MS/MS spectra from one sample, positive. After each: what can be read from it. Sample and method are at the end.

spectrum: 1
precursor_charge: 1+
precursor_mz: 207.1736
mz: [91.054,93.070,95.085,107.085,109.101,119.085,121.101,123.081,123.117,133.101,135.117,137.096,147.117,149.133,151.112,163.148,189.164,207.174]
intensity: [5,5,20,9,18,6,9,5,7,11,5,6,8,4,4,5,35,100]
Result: C14H23O+; most likely C14H22O as [M+H]+. No structure assigned. Eluted at 21.6 min.
Fragment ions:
  m/z 207.174 C14H23O+ precursor
  m/z 189.164 C14H21+ (loss of H2O)
  m/z 163.148 C12H19+ (loss of C2H4O)
  m/z 151.112 C10H15O+ (loss of C4H8)
  m/z 149.133 C11H17+ (loss of C3H6O)
  m/z 147.117 C11H15+ (loss of C3H8O)
  m/z 137.096 C9H13O+ (loss of C5H10)
  m/z 135.117 C10H15+ (loss of C4H8O)
  m/z 133.101 C10H13+ (loss of C4H10O)
  m/z 123.117 C9H15+ (loss of C5H8O)
  m/z 123.081 C8H11O+ (loss of C6H12)
  m/z 121.101 C9H13+ (loss of C5H10O)
  m/z 119.085 C9H11+ (loss of C5H12O)
  m/z 109.101 C8H13+ (loss of C6H10O)
  m/z 107.085 C8H11+
  m/z 95.085 C7H11+
  m/z 93.070 C7H9+
  m/z 91.054 C7H7+

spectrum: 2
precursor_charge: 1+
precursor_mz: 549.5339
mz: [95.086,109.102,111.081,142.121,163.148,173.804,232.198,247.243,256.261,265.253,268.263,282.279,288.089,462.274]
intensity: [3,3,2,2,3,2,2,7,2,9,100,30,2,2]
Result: Formula only (level 4): ion C35H69N2O2+; adduct uncertain. Eluted at 24.1 min.
Fragment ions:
  m/z 282.279 C18H36NO+
  m/z 268.263 C17H34NO+
  m/z 265.253 C18H33O+
  m/z 247.243 C18H31+

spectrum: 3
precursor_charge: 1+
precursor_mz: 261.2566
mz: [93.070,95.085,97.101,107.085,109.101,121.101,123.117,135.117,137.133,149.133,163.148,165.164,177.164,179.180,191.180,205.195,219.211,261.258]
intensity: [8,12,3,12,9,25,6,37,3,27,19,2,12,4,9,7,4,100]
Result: Composition C19H33+; not identified further. Class: Unsaturated hydrocarbons. Eluted at 27.0 min.
Fragment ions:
  m/z 261.258 C19H33+ precursor
  m/z 219.211 C16H27+ (loss of C3H6)
  m/z 205.195 C15H25+ (loss of C4H8)
  m/z 191.180 C14H23+ (loss of C5H10)
  m/z 179.180 C13H23+ (loss of C6H10)
  m/z 177.164 C13H21+ (loss of C6H12)
  m/z 165.164 C12H21+ (loss of C7H12)
  m/z 163.148 C12H19+ (loss of C7H14)
  m/z 149.133 C11H17+
  m/z 137.133 C10H17+
  m/z 135.117 C10H15+
  m/z 123.117 C9H15+
  m/z 121.101 C9H13+
  m/z 109.101 C8H13+
  m/z 107.085 C8H11+
  m/z 97.101 C7H13+
  m/z 95.085 C7H11+
  m/z 93.070 C7H9+

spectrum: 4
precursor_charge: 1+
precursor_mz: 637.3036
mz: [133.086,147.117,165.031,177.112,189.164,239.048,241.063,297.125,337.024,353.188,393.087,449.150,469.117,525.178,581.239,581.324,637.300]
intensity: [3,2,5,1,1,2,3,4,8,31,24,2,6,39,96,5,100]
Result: No annotation. Eluted at 27.3 min.

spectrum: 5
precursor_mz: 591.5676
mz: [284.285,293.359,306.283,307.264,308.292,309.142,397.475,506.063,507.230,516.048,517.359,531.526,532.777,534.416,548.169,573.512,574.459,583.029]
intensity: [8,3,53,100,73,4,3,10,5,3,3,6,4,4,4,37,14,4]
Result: Unassigned. Eluted at 29.1 min.

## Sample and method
Species: Homo sapiens
Acquired on: LTQ Orbitrap Velos
Material: Calu-3 2B4 cells
Method: lipidomics, positive mode
Time: 18 hours
Treatment: MERS-CoV delta35 mutant infection
Title: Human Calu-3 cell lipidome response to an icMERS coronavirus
